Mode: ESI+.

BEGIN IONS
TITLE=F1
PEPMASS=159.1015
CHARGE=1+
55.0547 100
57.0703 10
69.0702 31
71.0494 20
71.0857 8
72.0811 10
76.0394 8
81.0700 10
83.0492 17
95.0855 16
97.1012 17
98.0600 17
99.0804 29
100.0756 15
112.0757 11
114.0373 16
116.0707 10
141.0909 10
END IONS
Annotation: Ion C8H15O3+, likely [M+H]+ of C8H14O3; structure open. (p = 0.97). Eluted at 1.5 min.
Fragment ions: 141.0909 C8H13O2+ (H2O lost) | 99.0804 C6H11O+ (C2H4O2 lost) | 97.1012 C7H13+ (CH2O3 lost) | 95.0855 C7H11+ (CH2O2 + H2O lost) | 83.0492 C5H7O+ (C3H8O2 lost) | 81.0700 C6H9+ (C2H6O3 lost) | 71.0857 C5H11+ (C3H4O3 lost) | 71.0494 C4H7O+ (C4H8O2 lost) | 69.0702 C5H9+ (C3H6O3 lost) | 57.0703 C4H9+ | 55.0547 C4H7+

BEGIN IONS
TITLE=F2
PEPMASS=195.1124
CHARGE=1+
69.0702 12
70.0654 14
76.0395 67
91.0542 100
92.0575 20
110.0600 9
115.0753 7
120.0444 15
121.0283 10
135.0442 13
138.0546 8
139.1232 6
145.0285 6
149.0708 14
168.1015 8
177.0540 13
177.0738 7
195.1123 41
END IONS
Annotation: Composition C10H15N2O2+; not identified further. (p = 0.99). Eluted at 1.8 min.
Fragment ions: 195.1123 C10H15N2O2+ precursor | 168.1015 C9H14NO2+ (HCN lost) | 149.0708 C8H9N2O+ (C2H6O lost) | 139.1232 C8H15N2+ (C2O2 lost) | 138.0546 C7H8NO2+ (C3H7N lost) | 135.0442 C8H7O2+ (C2H8N2 lost) | 121.0283 C7H5O2+ (C3H10N2 lost) | 120.0444 C7H6NO+ (C3H9NO lost) | 115.0753 C6H11O2+ (C4H4N2 lost) | 110.0600 C6H8NO+ (C4H7NO lost) | 91.0542 C7H7+ | 76.0395 C2H6NO2+ | 70.0654 C4H8N+ | 69.0702 C5H9+

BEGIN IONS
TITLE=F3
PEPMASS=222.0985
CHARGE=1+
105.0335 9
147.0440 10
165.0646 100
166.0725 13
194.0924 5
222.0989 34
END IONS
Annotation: Composition C9H12N5O2+; not identified further. Likely class: Pteridines and derivatives. (p = 0.93). Eluted at 1.3 min.
Fragment ions: 222.0989 C9H12N5O2+ precursor | 166.0725 C6H8N5O+ (C3H4O lost) | 165.0646 C6H7N5O+•

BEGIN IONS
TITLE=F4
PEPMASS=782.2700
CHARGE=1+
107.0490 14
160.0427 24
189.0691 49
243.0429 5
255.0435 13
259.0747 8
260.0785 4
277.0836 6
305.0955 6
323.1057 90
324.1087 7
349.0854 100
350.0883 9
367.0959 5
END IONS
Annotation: Unassigned. Eluted at 1.5 min.

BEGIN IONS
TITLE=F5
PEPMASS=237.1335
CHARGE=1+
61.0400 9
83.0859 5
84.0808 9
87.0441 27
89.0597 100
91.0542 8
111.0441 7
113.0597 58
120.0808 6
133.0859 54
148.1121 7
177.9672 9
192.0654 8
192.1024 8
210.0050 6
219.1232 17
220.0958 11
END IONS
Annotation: Ion C10H21O6+, likely [M+H]+ of C10H20O6; structure open. (p = 0.94). Eluted at 1.5 min.
Fragment ions: 219.1232 C10H19O5+ (H2O lost) | 133.0859 C6H13O3+ | 113.0597 C6H9O2+ | 111.0441 C6H7O2+ | 91.0542 C7H7+ | 89.0597 C4H9O2+ | 87.0441 C4H7O2+ | 83.0859 C6H11+

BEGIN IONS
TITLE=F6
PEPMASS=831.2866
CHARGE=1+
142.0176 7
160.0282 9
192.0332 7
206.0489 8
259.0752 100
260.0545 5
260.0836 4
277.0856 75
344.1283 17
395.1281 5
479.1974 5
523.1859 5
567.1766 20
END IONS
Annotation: Unassigned. Eluted at 1.5 min.

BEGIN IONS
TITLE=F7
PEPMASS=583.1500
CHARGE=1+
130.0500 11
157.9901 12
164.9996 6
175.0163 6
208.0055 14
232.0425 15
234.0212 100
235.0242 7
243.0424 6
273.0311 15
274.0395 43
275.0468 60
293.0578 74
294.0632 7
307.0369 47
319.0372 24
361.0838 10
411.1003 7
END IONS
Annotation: Unknown. Eluted at 1.5 min.

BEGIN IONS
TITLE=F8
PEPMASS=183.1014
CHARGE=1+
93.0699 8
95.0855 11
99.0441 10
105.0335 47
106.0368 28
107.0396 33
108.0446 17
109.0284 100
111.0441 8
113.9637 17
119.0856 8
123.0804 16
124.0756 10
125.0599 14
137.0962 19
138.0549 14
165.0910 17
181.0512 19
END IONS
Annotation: Ion C10H15O3+, likely [M+H]+ of C10H14O3; structure open. (p = 0.90). Eluted at 1.3 min.
Fragment ions: 165.0910 C10H13O2+ (H2O lost) | 137.0962 C9H13O+ (CH2O2 lost) | 125.0599 C7H9O2+ (C3H6O lost) | 123.0804 C8H11O+ (C2H4O2 lost) | 119.0856 C9H11+ (CH2O2 + H2O lost) | 111.0441 C6H7O2+ (C4H8O lost) | 109.0284 C6H5O2+ (C4H10O lost) | 105.0335 C7H5O+ (C3H10O2 lost) | 99.0441 C5H7O2+ (C5H8O lost) | 95.0855 C7H11+ (C3H4O3 lost) | 93.0699 C7H9+ (C3H6O3 lost)

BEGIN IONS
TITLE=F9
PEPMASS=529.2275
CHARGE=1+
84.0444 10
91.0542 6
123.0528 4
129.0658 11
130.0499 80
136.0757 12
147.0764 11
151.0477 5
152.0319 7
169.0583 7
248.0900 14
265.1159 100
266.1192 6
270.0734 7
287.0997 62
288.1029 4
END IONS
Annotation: Composition C26H33N4O8+; not identified further. Likely class: Carboxylic acids and derivatives. (p = 1.00). Eluted at 1.4 min.
Fragment ions: 147.0764 C5H11N2O3+ | 136.0757 C8H10NO+ | 130.0499 C5H8NO3+ | 129.0658 C5H9N2O2+ | 91.0542 C7H7+ | 84.0444 C4H6NO+

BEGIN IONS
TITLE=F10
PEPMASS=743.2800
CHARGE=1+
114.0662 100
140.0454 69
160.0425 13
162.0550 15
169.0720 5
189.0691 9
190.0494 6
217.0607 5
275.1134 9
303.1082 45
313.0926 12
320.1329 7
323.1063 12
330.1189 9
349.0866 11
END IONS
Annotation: Unknown. Eluted at 1.5 min.

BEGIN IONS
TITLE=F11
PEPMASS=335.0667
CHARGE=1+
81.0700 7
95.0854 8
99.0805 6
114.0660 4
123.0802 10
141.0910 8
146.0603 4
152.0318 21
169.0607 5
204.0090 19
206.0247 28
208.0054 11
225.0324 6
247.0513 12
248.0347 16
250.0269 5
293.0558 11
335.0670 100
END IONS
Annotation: Ion C13H16N2NaO5S+, likely [M+Na]+ of C13H16N2O5S; structure open. Likely class: Carboxylic acids and derivatives. (p = 0.97). Eluted at 1.4 min.
Ranked candidates for C13H16N2O5S [M+Na]+: Acetaminophen mercapturate, CC(=O)Nc1ccc(O)c(SCC(NC(C)=O)C(=O)O)c1 45% | something else 55%
Fragment ions: 335.0670 C13H16N2NaO5S+ precursor | 293.0558 C11H14N2NaO4S+ (C2H2O lost) | 250.0269 C10H11NaO4S+• | 248.0347 C10H11NNaO3S+ (C3H5NO2 lost) | 247.0513 C10H12N2NaO2S+ (C3H4O3 lost) | 225.0324 C9H9N2O3S+ | 208.0054 C9H6NO3S+ | 206.0247 C8H9NNaO2S+ | 204.0090 C8H7NNaO2S+ | 169.0607 C7H9N2O3+ | 152.0318 C5H7NNaO3+ | 146.0603 C9H8NO+ | 141.0910 C8H13O2+ | 123.0802 C8H11O+ | 99.0805 C6H11O+ | 95.0854 C7H11+ | 81.0700 C6H9+

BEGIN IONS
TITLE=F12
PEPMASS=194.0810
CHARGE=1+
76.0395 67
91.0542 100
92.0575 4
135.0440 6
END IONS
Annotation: [M+H]+ of C10H11NO3: Phenylacetylglycine, O=C(O)CNC(=O)Cc1ccccc1. Likely class: Carboxylic acids and derivatives. (p = 0.92). Eluted at 1.8 min.
Ranked candidates for C10H11NO3 [M+H]+: Phenylacetylglycine, O=C(O)CNC(=O)Cc1ccccc1 92% | something else 8%
Fragment ions: 135.0440 C8H7O2+ (C2H5NO lost) | 91.0542 C7H7+ benzyl/tropylium | 76.0395 C2H6NO2+

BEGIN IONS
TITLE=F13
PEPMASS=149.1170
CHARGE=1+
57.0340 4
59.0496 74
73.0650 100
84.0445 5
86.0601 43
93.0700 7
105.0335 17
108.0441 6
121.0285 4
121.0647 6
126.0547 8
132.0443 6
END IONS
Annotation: Ion C7H17O3+, likely [M+H]+ of C7H16O3; structure open. Likely class: Organooxygen compounds. (p = 0.97). Eluted at 1.4 min.
Fragment ions: 73.0650 C4H9O+ (C3H8O2 lost) | 59.0496 C3H7O+ (C4H10O2 lost) | 57.0340 C3H5O+ (C4H12O2 lost)

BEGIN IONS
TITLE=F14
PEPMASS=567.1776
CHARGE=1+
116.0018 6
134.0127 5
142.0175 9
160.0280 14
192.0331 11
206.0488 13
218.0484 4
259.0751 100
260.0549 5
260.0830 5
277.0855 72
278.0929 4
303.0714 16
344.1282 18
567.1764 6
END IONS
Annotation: No confident match or formula. Eluted at 1.5 min.

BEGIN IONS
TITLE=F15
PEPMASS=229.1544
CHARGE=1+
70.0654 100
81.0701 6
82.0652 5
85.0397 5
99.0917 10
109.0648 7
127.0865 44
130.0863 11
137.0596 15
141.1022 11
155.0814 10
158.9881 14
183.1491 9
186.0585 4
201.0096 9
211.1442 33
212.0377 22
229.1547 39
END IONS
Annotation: Ion C11H21N2O3+, likely [M+H]+ of C11H20N2O3; structure open. Likely class: Carboxylic acids and derivatives. (p = 0.95). Eluted at 1.8 min.
Fragment ions: 229.1547 C11H21N2O3+ precursor | 211.1442 C11H19N2O2+ (H2O lost) | 183.1491 C10H19N2O+ (CH2O2 lost) | 155.0814 C7H11N2O2+ (C4H10O lost) | 141.1022 C7H13N2O+ (C4H8O2 lost) | 137.0596 C8H9O2+ (C3H12N2O lost) | 130.0863 C6H12NO2+ (C5H9NO lost) | 127.0865 C6H11N2O+ | 109.0648 C7H9O+ | 99.0917 C5H11N2+ | 85.0397 C3H5N2O+ | 82.0652 C5H8N+ | 81.0701 C6H9+ | 70.0654 C4H8N+

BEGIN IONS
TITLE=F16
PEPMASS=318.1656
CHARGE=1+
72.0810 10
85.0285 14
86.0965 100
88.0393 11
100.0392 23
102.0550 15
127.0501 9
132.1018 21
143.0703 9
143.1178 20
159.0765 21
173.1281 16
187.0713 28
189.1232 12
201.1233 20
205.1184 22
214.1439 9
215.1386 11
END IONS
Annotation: Ion C13H24N3O6+, likely [M+H]+ of C13H23N3O6; structure open. (p = 0.98). Eluted at 1.2 min.
Fragment ions: 215.1386 C10H19N2O3+ | 214.1439 C11H20NO3+ | 205.1184 C8H17N2O4+ | 201.1233 C9H17N2O3+ | 189.1232 C8H17N2O3+ | 187.0713 C7H11N2O4+ | 173.1281 C8H17N2O2+ | 159.0765 C6H11N2O3+ | 143.1178 C7H15N2O+ | 143.0703 C7H11O3+ | 132.1018 C6H14NO2+ | 127.0501 C5H7N2O2+ | 102.0550 C4H8NO2+ | 100.0392 C4H6NO2+ | 88.0393 C3H6NO2+ | 86.0965 C5H12N+ | 85.0285 C4H5O2+ | 72.0810 C4H10N+

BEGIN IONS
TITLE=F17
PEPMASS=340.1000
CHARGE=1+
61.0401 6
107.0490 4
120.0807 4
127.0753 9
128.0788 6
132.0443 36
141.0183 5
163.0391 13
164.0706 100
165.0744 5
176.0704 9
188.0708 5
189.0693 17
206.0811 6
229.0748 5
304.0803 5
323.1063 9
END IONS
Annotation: Ion C15H18NO8+, likely [M+H]+ of C15H17NO8; structure open. (p = 0.98). Eluted at 1.2 min.
Fragment ions: 304.0803 C15H14NO6+ (2 H2O lost) | 206.0811 C11H12NO3+ | 188.0708 C11H10NO2+ | 176.0704 C10H10NO2+ | 164.0706 C9H10NO2+ | 163.0391 C9H7O3+ | 141.0183 C6H5O4+ | 132.0443 C8H6NO+ | 127.0753 C7H11O2+ | 120.0807 C8H10N+ | 107.0490 C7H7O+

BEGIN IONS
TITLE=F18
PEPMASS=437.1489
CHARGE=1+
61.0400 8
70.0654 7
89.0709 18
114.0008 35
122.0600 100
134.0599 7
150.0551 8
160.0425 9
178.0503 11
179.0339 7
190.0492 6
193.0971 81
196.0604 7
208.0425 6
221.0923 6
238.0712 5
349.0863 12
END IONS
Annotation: Ion C19H25N4O6S+, likely [M+H]+ of C19H24N4O6S; structure open. Likely class: Peptidomimetics. (p = 0.93). Eluted at 1.3 min.
Ranked candidates for C19H24N4O6S [M+H]+: CC(N)C(=O)NC(C(=O)NC1C(=O)N2C1SC(C)(C)C2C(=O)O)c1ccc(O)cc1 (in silico) 21% | something else 79%
Fragment ions: 349.0863 C16H17N2O5S+ (C3H8N2O lost) | 238.0712 C11H12NO5+ | 221.0923 C11H13N2O3+ | 208.0425 C10H10NO2S+ | 196.0604 C9H10NO4+ | 193.0971 C10H13N2O2+ | 190.0492 C10H8NO3+ | 179.0339 C9H7O4+ | 178.0503 C9H8NO3+ | 160.0425 C6H10NO2S+ | 150.0551 C8H8NO2+ | 134.0599 C8H8NO+ | 122.0600 C7H8NO+ | 114.0008 C4H4NOS+ | 89.0709 C3H9N2O+ | 70.0654 C4H8N+

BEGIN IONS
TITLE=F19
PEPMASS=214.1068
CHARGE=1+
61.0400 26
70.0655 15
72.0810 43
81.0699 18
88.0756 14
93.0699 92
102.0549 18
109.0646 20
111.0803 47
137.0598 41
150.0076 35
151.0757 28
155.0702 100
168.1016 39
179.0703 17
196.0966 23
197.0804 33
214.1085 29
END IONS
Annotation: Composition C10H16NO4+; not identified further. (p = 1.00). Eluted at 1.3 min.
Fragment ions: 214.1085 C10H16NO4+ precursor | 197.0804 C10H13O4+ (NH3 lost) | 196.0966 C10H14NO3+ (H2O lost) | 179.0703 C10H11O3+ (H2O + NH3 lost) | 168.1016 C9H14NO2+ (CH2O2 lost) | 155.0702 C8H11O3+ (C2H5NO lost) | 151.0757 C9H11O2+ (CH5NO2 lost) | 137.0598 C8H9O2+ (C2H7NO2 lost) | 111.0803 C7H11O+ | 109.0646 C7H9O+ | 102.0549 C4H8NO2+ | 93.0699 C7H9+ | 88.0756 C4H10NO+ | 81.0699 C6H9+ | 72.0810 C4H10N+ | 70.0655 C4H8N+

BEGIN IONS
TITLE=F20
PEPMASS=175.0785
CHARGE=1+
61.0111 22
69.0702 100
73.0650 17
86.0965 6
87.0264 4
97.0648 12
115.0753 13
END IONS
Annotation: Composition C8H15O2S+; not identified further. (p = 0.94). Eluted at 1.7 min.
Fragment ions: 115.0753 C6H11O2+ (C2H4S lost) | 97.0648 C6H9O+ (C2H6OS lost) | 87.0264 C4H7S+ (C4H8O2 lost) | 73.0650 C4H9O+ | 69.0702 C5H9+ | 61.0111 C2H5S+

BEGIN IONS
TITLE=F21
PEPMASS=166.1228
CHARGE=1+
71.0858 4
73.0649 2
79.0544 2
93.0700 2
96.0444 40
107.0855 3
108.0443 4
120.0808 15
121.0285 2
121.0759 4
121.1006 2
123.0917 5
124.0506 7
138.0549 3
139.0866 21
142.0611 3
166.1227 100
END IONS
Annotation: Composition C10H16NO+; not identified further. (p = 0.93). Eluted at 1.5 min.
Fragment ions: 166.1227 C10H16NO+ precursor | 121.1006 C9H13+ (CH3NO lost) | 120.0808 C8H10N+ (C2H6O lost) | 108.0443 C6H6NO+ (C4H10 lost) | 107.0855 C8H11+ (C2H5NO lost) | 96.0444 C5H6NO+ (C5H10 lost) | 93.0700 C7H9+ (C3H7NO lost) | 79.0544 C6H7+ (C4H9NO lost) | 73.0649 C4H9O+ (C6H7N lost) | 71.0858 C5H11+ (C5H5NO lost)

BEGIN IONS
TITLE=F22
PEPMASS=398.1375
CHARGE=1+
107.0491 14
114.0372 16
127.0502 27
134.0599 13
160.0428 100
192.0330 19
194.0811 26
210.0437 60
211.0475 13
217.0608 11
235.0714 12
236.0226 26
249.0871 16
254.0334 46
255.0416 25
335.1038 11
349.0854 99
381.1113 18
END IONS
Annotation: Composition C17H24N3O6S+; not identified further. (p = 0.97). Eluted at 1.4 min.
Ranked candidates: COC(=O)C(NC(=O)C(N)c1ccc(O)cc1)C1NC(C(=O)O)C(C)(C)S1 as [M+H]+ 30% | COC1(NC(=O)COc2ccccc2)C(=O)N2C(C(=O)O)C(C)(C)SC21 as [M+NH4]+ 9% | something else 61%
Fragment ions: 381.1113 C17H21N2O6S+ (NH3 lost) | 349.0854 C16H17N2O5S+ (CH7NO lost) | 249.0871 C12H13N2O4+ | 236.0226 C7H10NO6S+ | 235.0714 C11H11N2O4+ | 217.0608 C11H9N2O3+ | 210.0437 C6H12NO5S+ | 194.0811 C10H12NO3+ | 192.0330 C6H10NO4S+ | 160.0428 C6H10NO2S+ | 134.0599 C8H8NO+ | 127.0502 C5H7N2O2+ | 114.0372 C5H8NS+ | 107.0491 C7H7O+

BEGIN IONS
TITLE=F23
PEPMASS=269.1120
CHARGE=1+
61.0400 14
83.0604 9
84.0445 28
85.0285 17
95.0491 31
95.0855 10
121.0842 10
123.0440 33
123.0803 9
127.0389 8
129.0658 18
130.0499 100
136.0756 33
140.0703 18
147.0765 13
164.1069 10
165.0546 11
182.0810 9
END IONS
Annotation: Ion C12H17N2O5+, likely [M+H]+ of C12H16N2O5; structure open. Likely class: Carboxylic acids and derivatives. (p = 0.98). Eluted at 1.2 min.
Fragment ions: 182.0810 C9H12NO3+ (C3H5NO2 lost) | 165.0546 C9H9O3+ | 164.1069 C10H14NO+ | 147.0765 C5H11N2O3+ | 140.0703 C7H10NO2+ | 136.0756 C8H10NO+ | 130.0499 C5H8NO3+ | 129.0658 C5H9N2O2+ | 127.0389 C6H7O3+ | 123.0803 C8H11O+ | 123.0440 C7H7O2+ | 95.0855 C7H11+ | 95.0491 C6H7O+ | 85.0285 C4H5O2+ | 84.0445 C4H6NO+ | 83.0604 C4H7N2+

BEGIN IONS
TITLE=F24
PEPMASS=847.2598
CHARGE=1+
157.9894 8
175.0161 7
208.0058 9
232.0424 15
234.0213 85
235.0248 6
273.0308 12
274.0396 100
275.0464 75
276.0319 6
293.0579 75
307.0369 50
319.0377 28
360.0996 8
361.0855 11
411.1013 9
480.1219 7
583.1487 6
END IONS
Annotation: No annotation. Eluted at 1.5 min.

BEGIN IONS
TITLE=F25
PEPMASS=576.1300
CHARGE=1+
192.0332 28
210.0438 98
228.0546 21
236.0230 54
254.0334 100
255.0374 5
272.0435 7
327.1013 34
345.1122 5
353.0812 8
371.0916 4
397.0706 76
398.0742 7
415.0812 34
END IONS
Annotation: Unassigned. Eluted at 1.3 min.

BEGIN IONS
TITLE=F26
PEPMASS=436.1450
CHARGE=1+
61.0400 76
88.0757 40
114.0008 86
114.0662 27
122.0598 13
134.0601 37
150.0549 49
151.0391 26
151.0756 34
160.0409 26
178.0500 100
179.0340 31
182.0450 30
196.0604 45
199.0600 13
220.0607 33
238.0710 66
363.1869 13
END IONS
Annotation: Ion C17H26NO12+, likely [M+H]+ of C17H25NO12; structure open. (p = 0.91). Eluted at 1.4 min.
Ranked candidates for C17H25NO12 [M+H]+: CC(=O)NC1C(O)CC(O)(C(=O)O)OC1C(OC(C)=O)C(COC(C)=O)OC(C)=O 27% | CC(=O)NC1C(OC(C)=O)CC(O)(C(=O)O)OC1C(OC(C)=O)C(O)COC(C)=O 16% | CC(=O)NC1C(OC(C)=O)CC(O)(C(=O)O)OC1C(O)C(COC(C)=O)OC(C)=O 3% | something else 54%
Fragment ions: 238.0710 C11H12NO5+ | 220.0607 C11H10NO4+ | 199.0600 C9H11O5+ | 196.0604 C9H10NO4+ | 182.0450 C8H8NO4+ | 179.0340 C9H7O4+ | 178.0500 C9H8NO3+ | 151.0756 C9H11O2+ | 151.0391 C8H7O3+ | 150.0549 C8H8NO2+ | 134.0601 C8H8NO+ | 122.0598 C7H8NO+ | 88.0757 C4H10NO+

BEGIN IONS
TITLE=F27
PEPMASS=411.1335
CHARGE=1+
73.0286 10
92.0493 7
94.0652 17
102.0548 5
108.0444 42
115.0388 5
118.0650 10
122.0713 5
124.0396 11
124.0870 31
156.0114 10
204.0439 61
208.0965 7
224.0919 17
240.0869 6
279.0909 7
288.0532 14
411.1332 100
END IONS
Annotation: Ion C17H23N4O6S+, likely [M+H]+ of C17H22N4O6S; structure open. Likely class: Benzene and substituted derivatives. (p = 0.95). Eluted at 1.4 min.
Ranked candidates for C17H22N4O6S [M+H]+: Cc1cc(C)nc(NS(=O)(=O)c2ccc(NC3OCC(O)C(O)C3O)cc2)n1 (in silico) 22% | something else 78%
Fragment ions: 411.1332 C17H23N4O6S+ precursor | 288.0532 C11H14NO6S+ | 279.0909 C12H15N4O2S+ | 240.0869 C11H14NO5+ | 224.0919 C11H14NO4+ | 208.0965 C11H14NO3+ | 156.0114 C6H6NO2S+ | 124.0870 C6H10N3+ | 124.0396 C6H6NO2+ | 122.0713 C6H8N3+ | 118.0650 C8H8N+ | 115.0388 C5H7O3+ | 108.0444 C6H6NO+ | 102.0548 C4H8NO2+ | 94.0652 C6H8N+ | 92.0493 C6H6N+ | 73.0286 C3H5O2+

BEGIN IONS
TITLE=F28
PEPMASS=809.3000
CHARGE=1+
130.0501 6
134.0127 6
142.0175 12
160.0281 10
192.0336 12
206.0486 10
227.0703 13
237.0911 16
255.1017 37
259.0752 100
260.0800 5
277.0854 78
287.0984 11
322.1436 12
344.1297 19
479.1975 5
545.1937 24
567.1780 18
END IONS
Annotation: No annotation. Eluted at 1.7 min.

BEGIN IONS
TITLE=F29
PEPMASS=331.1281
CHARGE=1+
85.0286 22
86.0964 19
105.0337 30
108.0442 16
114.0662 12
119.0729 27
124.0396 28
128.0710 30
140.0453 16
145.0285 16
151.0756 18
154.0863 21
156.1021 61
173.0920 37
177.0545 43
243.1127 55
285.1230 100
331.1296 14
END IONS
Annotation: Tentative composition C17H19N2O5+. (p = 0.80). Eluted at 1.5 min.
Fragment ions: 331.1296 C17H19N2O5+ precursor | 285.1230 C16H17N2O3+ (CH2O2 lost) | 243.1127 C14H15N2O2+ (C3H4O3 lost) | 177.0545 C10H9O3+ | 173.0920 C7H13N2O3+ | 156.1021 C8H14NO2+ | 154.0863 C8H12NO2+ | 151.0756 C9H11O2+ | 145.0285 C9H5O2+ | 128.0710 C6H10NO2+ | 124.0396 C6H6NO2+ | 119.0729 C8H9N+• | 108.0442 C6H6NO+ | 105.0337 C7H5O+ | 86.0964 C5H12N+ | 85.0286 C4H5O2+

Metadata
Source: Homo sapiens
Mass spectrometer: Q Exactive
Preparation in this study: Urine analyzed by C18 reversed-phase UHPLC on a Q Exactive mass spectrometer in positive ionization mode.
Sample: clinical group: healthy; material: urine; method: C18 RP-UHPLC positive mode, Q Exactive
Title: SEED Grants - - Urine
Tags: GNPS, Urine, SEED Grants, Metabolomics
